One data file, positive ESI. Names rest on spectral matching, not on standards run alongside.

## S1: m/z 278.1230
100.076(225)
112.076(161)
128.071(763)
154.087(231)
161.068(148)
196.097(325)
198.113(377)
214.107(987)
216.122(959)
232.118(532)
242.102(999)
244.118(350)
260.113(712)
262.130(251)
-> Ion C11H20NO7+, likely [M+H]+ of C11H19NO7; structure open. Likely class: Carboxylic acids and derivatives. Observed at 0.3 min.
Candidates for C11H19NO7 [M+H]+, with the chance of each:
- O=C(CN1CCCC1C(=O)O)C(O)C(O)C(O)CO (25%)
- O=C(O)C1CCCN1CC1(O)OCC(O)C(O)C1O (12%)
- N-(1-Deoxy-1-fructosyl)proline, O=C(O)C1CCCN1CC1(O)OC(CO)C(O)C1O (7%)
- O=C(O)C1CCCN1C1C(O)OC(CO)C(O)C1O (5%)
- none of these (51%)
Assigned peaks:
- m/z 260.113 C11H18NO6+ loss of H2O
- m/z 242.102 C11H16NO5+ loss of 2 H2O
- m/z 232.118 C10H18NO5+ loss of CH2O2
- m/z 216.122 C10H18NO4+ loss of CH2O3
- m/z 214.107 C10H16NO4+ loss of CH2O2 + H2O
- m/z 198.113 C10H16NO3+ loss of CH4O4
- m/z 196.097 C10H14NO3+ loss of CH6O4
- m/z 154.087 C8H12NO2+
- m/z 128.071 C6H10NO2+
- m/z 112.076 C6H10NO+
- m/z 100.076 C5H10NO+

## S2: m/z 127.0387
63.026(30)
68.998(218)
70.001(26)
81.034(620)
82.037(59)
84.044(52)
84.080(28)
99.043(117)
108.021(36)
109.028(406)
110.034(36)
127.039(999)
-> The ion is C6H7O3+. Observed at 0.3 min.
Assigned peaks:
- m/z 127.039 C6H7O3+ precursor
- m/z 109.028 C6H5O2+ loss of H2O
- m/z 99.043 C5H7O2+ loss of CO
- m/z 81.034 C5H5O+ loss of CH2O2
- m/z 68.998 C3HO2+ loss of C3H6O

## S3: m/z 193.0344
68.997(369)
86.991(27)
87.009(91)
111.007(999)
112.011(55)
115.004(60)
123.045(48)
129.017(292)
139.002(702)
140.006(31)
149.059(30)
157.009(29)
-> Level 2: Citric acid | C6H8O7 | [M+H]+ | O=C(O)CC(O)(CC(=O)O)C(=O)O. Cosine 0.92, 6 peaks. Observed at 0.3 min.
Assigned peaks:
- m/z 129.017 C5H5O4+ loss of CH2O2 + H2O
- m/z 111.007 C5H3O3+ loss of CH6O4
- m/z 87.009 C3H3O3+
- m/z 68.997 C3HO2+

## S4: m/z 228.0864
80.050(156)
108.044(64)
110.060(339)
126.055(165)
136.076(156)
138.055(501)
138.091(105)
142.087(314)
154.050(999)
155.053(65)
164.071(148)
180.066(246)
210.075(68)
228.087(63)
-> The ion is C10H14NO5+. Observed at 0.4 min.
Assigned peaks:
- m/z 228.087 C10H14NO5+ precursor
- m/z 210.075 C10H12NO4+ loss of H2O
- m/z 180.066 C9H10NO3+ loss of CH4O2
- m/z 164.071 C9H10NO2+ loss of CH2O2 + H2O
- m/z 154.050 C7H8NO3+ loss of C3H6O2
- m/z 142.087 C7H12NO2+ loss of C3H2O3
- m/z 138.091 C8H12NO+ loss of C2H2O4
- m/z 138.055 C7H8NO2+ loss of C3H6O3
- m/z 136.076 C8H10NO+ loss of C2H4O4
- m/z 126.055 C6H8NO2+
- m/z 110.060 C6H8NO+
- m/z 108.044 C6H6NO+
- m/z 80.050 C5H6N+

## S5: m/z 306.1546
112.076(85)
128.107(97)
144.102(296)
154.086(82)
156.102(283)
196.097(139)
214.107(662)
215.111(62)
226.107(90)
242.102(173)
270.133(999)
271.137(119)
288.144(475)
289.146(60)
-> Ion C13H24NO7+, likely [M+H]+ of C13H23NO7; structure open. Likely class: Carboxylic acids and derivatives. Observed at 0.4 min.
Candidates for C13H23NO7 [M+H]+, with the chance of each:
- CCOC(=O)C1CCCN1CC(=O)C(O)C(O)C(O)CO (in silico) (15%)
- CCOC(=O)C1CCCN1CC1(O)OC(CO)C(O)C1O (in silico) (3%)
- CCOC(=O)C1CCCN1CC1(O)OCC(O)C(O)C1O (in silico) (3%)
- none of these (79%)
Assigned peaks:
- m/z 288.144 C13H22NO6+ loss of H2O
- m/z 270.133 C13H20NO5+ loss of 2 H2O
- m/z 242.102 C11H16NO5+ loss of C2H8O2
- m/z 226.107 C11H16NO4+ loss of C2H8O3
- m/z 214.107 C10H16NO4+ loss of C3H8O3
- m/z 196.097 C10H14NO3+
- m/z 156.102 C8H14NO2+
- m/z 154.086 C8H12NO2+
- m/z 144.102 C7H14NO2+
- m/z 128.107 C7H14NO+
- m/z 112.076 C6H10NO+

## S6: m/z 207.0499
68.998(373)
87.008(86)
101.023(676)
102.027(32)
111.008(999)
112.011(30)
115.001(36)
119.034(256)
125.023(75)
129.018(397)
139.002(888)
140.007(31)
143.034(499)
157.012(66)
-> Ion C7H11O7+, likely [M+H]+ of C7H10O7; structure open. Likely class: Carboxylic acids and derivatives. Observed at 0.4 min.
Candidates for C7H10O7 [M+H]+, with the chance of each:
- 2-hydroxy-2-(2-methoxy-2-oxoethyl)butanedioic acid, COC(=O)CC(O)(CC(=O)O)C(=O)O (37%)
- 3-Hydroxy-3-(methoxycarbonyl)pentanedioic acid, COC(=O)C(O)(CC(=O)O)CC(=O)O (6%)
- none of these (57%)
Assigned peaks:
- m/z 143.034 C6H7O4+ loss of CH2O2 + H2O
- m/z 129.018 C5H5O4+ loss of C2H6O3
- m/z 125.023 C6H5O3+ loss of CH6O4
- m/z 119.034 C4H7O4+ loss of C3H4O3
- m/z 111.008 C5H3O3+ loss of C2H8O4
- m/z 101.023 C4H5O3+
- m/z 87.008 C3H3O3+
- m/z 68.998 C3HO2+

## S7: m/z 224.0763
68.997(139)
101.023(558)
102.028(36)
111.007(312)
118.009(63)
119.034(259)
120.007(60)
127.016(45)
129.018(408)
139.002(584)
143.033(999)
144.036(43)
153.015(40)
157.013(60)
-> Ion C7H14NO7+, likely [M+NH4]+ of C7H10O7; structure open. Likely class: Carboxylic acids and derivatives. Observed at 0.5 min.
Candidates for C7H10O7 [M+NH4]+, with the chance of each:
- 3-Hydroxy-3-(methoxycarbonyl)pentanedioic acid, COC(=O)C(O)(CC(=O)O)CC(=O)O (27%)
- 2-hydroxy-2-(2-methoxy-2-oxoethyl)butanedioic acid, COC(=O)CC(O)(CC(=O)O)C(=O)O (7%)
- none of these (66%)
Assigned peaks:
- m/z 157.013 C6H5O5+ loss of CH9NO2
- m/z 143.033 C6H7O4+ loss of CH7NO3
- m/z 129.018 C5H5O4+ loss of C2H9NO3
- m/z 119.034 C4H7O4+
- m/z 111.007 C5H3O3+
- m/z 101.023 C4H5O3+
- m/z 68.997 C3HO2+

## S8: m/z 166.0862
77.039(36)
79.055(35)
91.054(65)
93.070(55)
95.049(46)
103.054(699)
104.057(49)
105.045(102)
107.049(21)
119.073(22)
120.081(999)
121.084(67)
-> [M+H]+ of Phenylalanine (C9H11NO2); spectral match. NC(Cc1ccccc1)C(=O)O. (Carboxylic acids and derivatives). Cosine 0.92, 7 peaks. Observed at 0.5 min.
Assigned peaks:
- m/z 120.081 C8H10N+ phenylalanine immonium
- m/z 103.054 C8H7+ loss of CH5NO2
- m/z 95.049 C6H7O+ loss of C3H5NO
- m/z 93.070 C7H9+ (*Cc1ccccc1)
- m/z 91.054 C7H7+ benzyl/tropylium
- m/z 79.055 C6H7+ (*c1ccccc1)

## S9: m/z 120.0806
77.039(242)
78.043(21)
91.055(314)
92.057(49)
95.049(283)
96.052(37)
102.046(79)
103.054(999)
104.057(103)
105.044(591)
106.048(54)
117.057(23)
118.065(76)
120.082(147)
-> The ion is C8H10N+. Possibly formed in the source. Observed at 0.5 min.
Assigned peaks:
- m/z 120.082 C8H10N+ precursor
- m/z 103.054 C8H7+ loss of NH3
- m/z 91.055 C7H7+ loss of CH3N
- m/z 77.039 C6H5+ loss of C2H5N

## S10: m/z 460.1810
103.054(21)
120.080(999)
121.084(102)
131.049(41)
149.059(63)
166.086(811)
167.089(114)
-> The ion is C20H30NO11+. Observed at 0.5 min.
Assigned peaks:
- m/z 166.086 C9H12NO2+
- m/z 149.059 C9H9O2+
- m/z 131.049 C9H7O+
- m/z 120.080 C8H10N+

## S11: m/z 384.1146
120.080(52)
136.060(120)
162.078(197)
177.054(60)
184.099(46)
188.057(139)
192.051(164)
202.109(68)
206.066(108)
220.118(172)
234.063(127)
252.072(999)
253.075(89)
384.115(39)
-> Tentative: S-N6-succinyladenosine (C14H17N5O8, [M+H]+), O=C(O)CC(Nc1ncnc2c1ncn2C1OC(CO)C(O)C1O)C(=O)O, or a close isomer. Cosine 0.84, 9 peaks. Observed at 0.7 min.
Assigned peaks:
- m/z 384.115 C14H18N5O8+ precursor
- m/z 252.072 C9H10N5O4+
- m/z 234.063 C9H8N5O3+
- m/z 188.057 C8H6N5O+
- m/z 162.078 C7H8N5+
- m/z 136.060 C4H10NO4+

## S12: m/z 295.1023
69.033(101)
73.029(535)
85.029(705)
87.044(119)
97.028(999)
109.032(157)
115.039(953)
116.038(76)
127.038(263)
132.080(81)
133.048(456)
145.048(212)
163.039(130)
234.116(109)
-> The ion is C11H19O9+. Observed at 0.7 min.
Assigned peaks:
- m/z 163.039 C9H7O3+
- m/z 127.038 C6H7O3+
- m/z 115.039 C5H7O3+
- m/z 97.028 C5H5O2+
- m/z 87.044 C4H7O2+
- m/z 85.029 C4H5O2+
- m/z 73.029 C3H5O2+
- m/z 69.033 C4H5O+

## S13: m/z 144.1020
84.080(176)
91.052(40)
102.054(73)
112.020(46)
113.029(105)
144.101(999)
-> The ion is C7H14NO2+. Observed at 0.7 min.
Assigned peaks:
- m/z 144.101 C7H14NO2+ precursor
- m/z 102.054 C4H8NO2+ loss of C3H6
- m/z 84.080 C5H10N+ loss of C2H4O2

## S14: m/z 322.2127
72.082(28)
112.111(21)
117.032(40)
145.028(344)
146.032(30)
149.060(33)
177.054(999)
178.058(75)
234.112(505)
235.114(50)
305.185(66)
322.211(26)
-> Ion C17H28N3O3+, likely [M+H]+ of C17H27N3O3; structure open. Observed at 0.7 min.
Candidates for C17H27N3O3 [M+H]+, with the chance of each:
- COc1cc(C=CC(=O)NCCCCNCCCN)ccc1O (36%)
- COc1cc(C=CC(=O)NCCCNCCCCN)ccc1O (in silico) (13%)
- none of these (51%)
Assigned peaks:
- m/z 322.211 C17H28N3O3+ precursor
- m/z 305.185 C17H25N2O3+ loss of NH3
- m/z 234.112 C13H16NO3+ loss of C4H12N2
- m/z 177.054 C10H9O3+
- m/z 145.028 C9H5O2+

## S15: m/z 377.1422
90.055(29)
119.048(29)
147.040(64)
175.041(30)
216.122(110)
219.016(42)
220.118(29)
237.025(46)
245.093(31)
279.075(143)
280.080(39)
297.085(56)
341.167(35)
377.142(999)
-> No annotation. Observed at 0.7 min.

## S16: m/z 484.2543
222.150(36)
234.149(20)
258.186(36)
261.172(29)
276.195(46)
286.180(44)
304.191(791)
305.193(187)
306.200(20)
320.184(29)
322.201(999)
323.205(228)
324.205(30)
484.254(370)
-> Ion C24H38NO9+, likely [M+H]+ of C24H37NO9; structure open. Observed at 0.7 min.
Assigned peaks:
- m/z 484.254 C24H38NO9+ precursor
- m/z 322.201 C18H28NO4+
- m/z 304.191 C18H26NO3+
- m/z 286.180 C18H24NO2+
- m/z 276.195 C17H26NO2+

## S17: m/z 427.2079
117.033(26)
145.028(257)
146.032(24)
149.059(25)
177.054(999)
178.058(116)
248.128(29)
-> Ion C20H31N2O8+, likely [M+H]+ of C20H30N2O8; structure open. Observed at 0.8 min.
Candidates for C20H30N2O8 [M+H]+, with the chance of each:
- COc1cc(C=CC(=O)NCCCCNCC(=O)C(O)C(O)C(O)CO)ccc1O (in silico) (21%)
- none of these (79%)
Assigned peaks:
- m/z 177.054 C10H9O3+
- m/z 145.028 C9H5O2+

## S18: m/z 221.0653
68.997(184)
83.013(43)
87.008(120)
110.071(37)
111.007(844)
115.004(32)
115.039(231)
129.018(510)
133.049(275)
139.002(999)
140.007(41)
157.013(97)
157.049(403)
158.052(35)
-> Ion C8H13O7+, likely [M+H]+ of C8H12O7; structure open. Likely class: Carboxylic acids and derivatives. Observed at 0.8 min.
Candidates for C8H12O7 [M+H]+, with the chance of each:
- 2-(2-ethoxy-2-oxoethyl)-2-hydroxybutanedioic acid, CCOC(=O)CC(O)(CC(=O)O)C(=O)O (40%)
- Citronensauredimethylester, COC(=O)CC(O)(CC(=O)OC)C(=O)O (4%)
- 3-ethoxycarbonyl-3-hydroxypentanedioic acid, CCOC(=O)C(O)(CC(=O)O)CC(=O)O (3%)
- none of these (53%)
Assigned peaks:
- m/z 157.049 C7H9O4+ loss of CH2O2 + H2O
- m/z 157.013 C6H5O5+ loss of C2H8O2
- m/z 133.049 C5H9O4+ loss of C3H4O3
- m/z 129.018 C5H5O4+ loss of C3H8O3
- m/z 115.039 C5H7O3+
- m/z 111.007 C5H3O3+
- m/z 87.008 C3H3O3+
- m/z 83.013 C4H3O2+
- m/z 68.997 C3HO2+

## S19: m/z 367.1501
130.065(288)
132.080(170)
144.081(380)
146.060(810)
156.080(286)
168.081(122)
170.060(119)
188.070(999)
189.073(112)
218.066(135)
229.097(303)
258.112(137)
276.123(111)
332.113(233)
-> [M+H]+ of 1-beta-D-Glucopyranosyl-L-tryptophan (C17H22N2O7); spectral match. NC(Cc1cn(C2OC(CO)C(O)C(O)C2O)c2ccccc12)C(=O)O. Class: Nucleosides, nucleotides, and analogues > Nucleoside and nucleotide analogues. Observed at 0.8 min.
Assigned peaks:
- m/z 332.113 C17H18NO6+ loss of H2O + NH3
- m/z 276.123 C15H18NO4+ loss of C2H5NO3
- m/z 258.112 C15H16NO3+
- m/z 229.097 C13H13N2O2+
- m/z 218.066 C8H12NO6+
- m/z 188.070 C11H10NO2+
- m/z 170.060 C11H8NO+
- m/z 168.081 C12H10N+
- m/z 156.080 C11H10N+
- m/z 146.060 C9H8NO+
- m/z 144.081 C10H10N+
- m/z 132.080 C9H10N+
- m/z 130.065 C9H8N+ indolylmethyl (quinolinium)

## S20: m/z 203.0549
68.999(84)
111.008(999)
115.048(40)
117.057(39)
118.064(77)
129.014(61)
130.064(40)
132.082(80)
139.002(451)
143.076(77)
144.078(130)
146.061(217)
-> The ion is C8H11O6+. Another ion of the same compound would help confirm this. Observed at 0.9 min.
Assigned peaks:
- m/z 111.008 C5H3O3+ loss of C3H8O3

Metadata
Source given for the study: food metagenome
Mass spectrometer: maXis
Treatment: raw
Method: dilution 1x
Material: polluted orange inner piece (proximal to pollution on outer skin)
Extract: ethanol
Project: GFOP - Food - Plate16 fruit/veg
Tags: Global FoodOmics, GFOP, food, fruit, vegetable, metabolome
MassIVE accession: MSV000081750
